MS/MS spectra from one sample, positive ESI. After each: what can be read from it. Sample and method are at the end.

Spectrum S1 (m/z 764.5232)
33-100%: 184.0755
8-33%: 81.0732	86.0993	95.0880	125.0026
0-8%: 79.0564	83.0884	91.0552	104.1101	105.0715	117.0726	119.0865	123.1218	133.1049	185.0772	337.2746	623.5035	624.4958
Ion formula C43H75NO8P+; adduct and structure open. RT 5.2 min.
Peaks:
  623.5035 C41H67O4+ loss of C2H8NO4P
  337.2746 C21H37O3+
  119.0865 C9H11+
  91.0552 C7H7+

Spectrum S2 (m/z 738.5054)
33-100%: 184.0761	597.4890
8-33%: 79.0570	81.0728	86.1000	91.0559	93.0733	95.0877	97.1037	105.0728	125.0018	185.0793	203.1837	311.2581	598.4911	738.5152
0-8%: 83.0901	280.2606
Ion formula C41H73NO8P+; adduct and structure open. RT 5.0 min.
Peaks:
  738.5152 precursor
  597.4890 C39H65O4+ loss of C2H8NO4P
  311.2581 C19H35O3+
  184.0761 C12H10NO+
  91.0559 C7H7+

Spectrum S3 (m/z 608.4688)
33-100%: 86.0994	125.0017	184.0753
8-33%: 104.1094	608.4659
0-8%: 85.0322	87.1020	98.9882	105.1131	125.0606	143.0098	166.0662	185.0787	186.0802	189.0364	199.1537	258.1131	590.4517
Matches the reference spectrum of LPC 24:0: C32H66NO7P, ion [M+H]+. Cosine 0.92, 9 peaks. RT 4.0 min.
Peaks:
  608.4659 precursor
  590.4517 C32H65NO6P+ loss of H2O
  143.0098 C2H8O5P+

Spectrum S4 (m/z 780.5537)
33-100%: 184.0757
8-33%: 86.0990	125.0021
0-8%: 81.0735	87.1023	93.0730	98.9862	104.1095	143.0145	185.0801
Level 3: PC 36:5 | C44H78NO8P | [M+H]+. RT 4.9 min.
Peaks:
  184.0757 C12H10NO+

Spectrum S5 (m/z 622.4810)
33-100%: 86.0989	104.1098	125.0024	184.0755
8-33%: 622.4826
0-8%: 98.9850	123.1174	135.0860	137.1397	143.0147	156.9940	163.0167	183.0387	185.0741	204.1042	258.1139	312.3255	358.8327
[M+H]+ of PC O-25:0, C33H68NO7P. RT 4.3 min.
Peaks:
  622.4826 precursor
  312.3255 C20H42NO+
  204.1042 C12H14NO2+
  184.0755 C12H10NO+
  123.1174 C9H15+
  98.9850 H4O4P+

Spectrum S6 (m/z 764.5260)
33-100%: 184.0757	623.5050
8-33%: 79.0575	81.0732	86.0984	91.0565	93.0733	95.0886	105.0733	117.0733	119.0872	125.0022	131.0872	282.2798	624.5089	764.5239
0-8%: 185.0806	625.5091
Ion formula C43H75NO8P+; adduct and structure open. RT 5.3 min.
Peaks:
  764.5239 precursor
  623.5050 C41H67O4+ loss of C2H8NO4P
  282.2798 C18H36NO+
  184.0757 C12H10NO+
  131.0872 C10H11+
  119.0872 C9H11+

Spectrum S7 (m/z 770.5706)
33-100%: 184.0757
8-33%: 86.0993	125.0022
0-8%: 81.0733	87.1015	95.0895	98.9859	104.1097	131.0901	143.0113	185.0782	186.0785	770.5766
Ion formula C43H81NO8P+; adduct and structure open. RT 5.5 min.
Peaks:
  770.5766 precursor
  184.0757 C12H10NO+

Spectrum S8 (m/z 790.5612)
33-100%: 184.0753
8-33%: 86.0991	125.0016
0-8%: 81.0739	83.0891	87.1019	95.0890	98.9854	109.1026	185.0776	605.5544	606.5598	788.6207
C42H81NO10P+; most likely C42H80NO10P as [M+H]+. No structure assigned. RT 4.2 min.
Peaks:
  125.0016 C2H6O4P+

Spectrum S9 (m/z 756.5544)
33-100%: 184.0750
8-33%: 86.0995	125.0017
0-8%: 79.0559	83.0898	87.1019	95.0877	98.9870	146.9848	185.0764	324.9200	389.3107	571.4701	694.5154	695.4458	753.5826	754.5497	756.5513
[M+H]+ of PC 34:3, C42H78NO8P. RT 5.4 min.
Peaks:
  125.0017 C2H6O4P+

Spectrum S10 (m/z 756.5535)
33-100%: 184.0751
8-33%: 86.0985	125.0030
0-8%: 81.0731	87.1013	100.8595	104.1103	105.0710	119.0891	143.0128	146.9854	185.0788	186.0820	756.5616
[M+H]+ of PC 34:3, C42H78NO8P. RT 5.4 min.

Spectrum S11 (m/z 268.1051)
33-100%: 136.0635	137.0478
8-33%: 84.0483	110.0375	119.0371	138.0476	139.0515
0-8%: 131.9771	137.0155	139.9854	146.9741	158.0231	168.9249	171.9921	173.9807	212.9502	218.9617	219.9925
C10H14N5O4+; most likely C10H13N5O4 as [M+H]+. No structure assigned. RT 0.5 min.
Candidates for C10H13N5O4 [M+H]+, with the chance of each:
  Adenosine, Nc1ncnc2c1ncn2C1OC(CO)C(O)C1O 0.20
  something else 0.80

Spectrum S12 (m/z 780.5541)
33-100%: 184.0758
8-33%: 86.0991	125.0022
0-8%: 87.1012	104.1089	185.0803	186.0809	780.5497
phosphatidylcholine; PC 36:5; C44H78NO8P; [M+H]+. RT 4.9 min.
Peaks:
  780.5497 precursor
  184.0758 C12H10NO+

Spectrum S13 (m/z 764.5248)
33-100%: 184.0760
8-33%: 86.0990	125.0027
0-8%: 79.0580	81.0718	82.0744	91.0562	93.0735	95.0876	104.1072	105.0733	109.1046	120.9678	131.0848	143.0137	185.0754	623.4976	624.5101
Ion formula C43H75NO8P+; adduct and structure open. Likely class: Glycerophospholipids. RT 5.2 min.
Peaks:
  184.0760 C12H10NO+

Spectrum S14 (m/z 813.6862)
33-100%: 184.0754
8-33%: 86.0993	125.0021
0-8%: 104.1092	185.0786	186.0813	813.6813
SM 42:2;O2, C47H93N2O6P, [M+H]+; sphingomyelin by its class-specific fragments. Only the total of carbons and double bonds is known. RT 5.0 min.

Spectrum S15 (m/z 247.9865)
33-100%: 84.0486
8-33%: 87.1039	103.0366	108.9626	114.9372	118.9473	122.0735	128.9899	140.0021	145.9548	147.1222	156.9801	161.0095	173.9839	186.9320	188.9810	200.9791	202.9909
No confident match or formula. RT 0.5 min.

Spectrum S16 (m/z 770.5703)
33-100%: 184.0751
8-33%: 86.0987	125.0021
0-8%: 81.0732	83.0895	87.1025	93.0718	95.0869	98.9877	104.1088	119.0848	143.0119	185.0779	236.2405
Ion formula C43H81NO8P+; adduct and structure open. RT 5.4 min.

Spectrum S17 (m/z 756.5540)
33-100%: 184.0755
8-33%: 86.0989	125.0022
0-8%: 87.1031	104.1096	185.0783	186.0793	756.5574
[M+H]+ of PC 34:3, C42H78NO8P (rule-based lipid annotation). RT 5.1 min.

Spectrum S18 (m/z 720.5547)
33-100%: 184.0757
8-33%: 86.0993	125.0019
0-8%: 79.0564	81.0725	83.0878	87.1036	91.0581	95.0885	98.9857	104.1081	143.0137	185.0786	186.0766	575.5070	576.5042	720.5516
Fragments are those of a phosphatidylcholine. Mass fits PC 31:0, C39H78NO8P, as [M+H]+. RT 5.6 min.
Peaks:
  720.5516 precursor
  184.0757 C12H10NO+

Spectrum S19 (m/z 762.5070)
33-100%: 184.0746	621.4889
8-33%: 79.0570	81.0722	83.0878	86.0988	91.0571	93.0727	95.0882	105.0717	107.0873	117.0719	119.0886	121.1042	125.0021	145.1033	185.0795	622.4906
Ion formula C43H73NO8P+; adduct and structure open. Likely class: Glycerophospholipids. RT 4.8 min.
Peaks:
  621.4889 C41H65O4+ loss of C2H8NO4P
  105.0717 C8H9+

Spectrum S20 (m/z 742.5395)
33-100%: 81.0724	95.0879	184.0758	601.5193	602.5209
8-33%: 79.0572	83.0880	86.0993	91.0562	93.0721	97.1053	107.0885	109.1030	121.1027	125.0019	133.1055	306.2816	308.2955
Ion formula C39H78NNaO8P+; adduct and structure open. Likely class: Glycerophospholipids. This ion alone may not settle the call. RT 5.6 min.
Peaks:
  601.5193 C37H70NaO4+ loss of C2H8NO4P
  306.2816 C20H36NO+
  184.0758 C12H10NO+
  121.1027 C9H13+

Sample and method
Instrument: maXis
Study design: Mice were infected with Leishmania major in the footpad, and infected and uninfected footpad tissue was collected to profile host metabolite changes in cutaneous leishmaniasis. Tissue was extracted with aqueous and organic solvents and analysed by untargeted LC-MS/MS.
This injection: run type: pooled QC
Title: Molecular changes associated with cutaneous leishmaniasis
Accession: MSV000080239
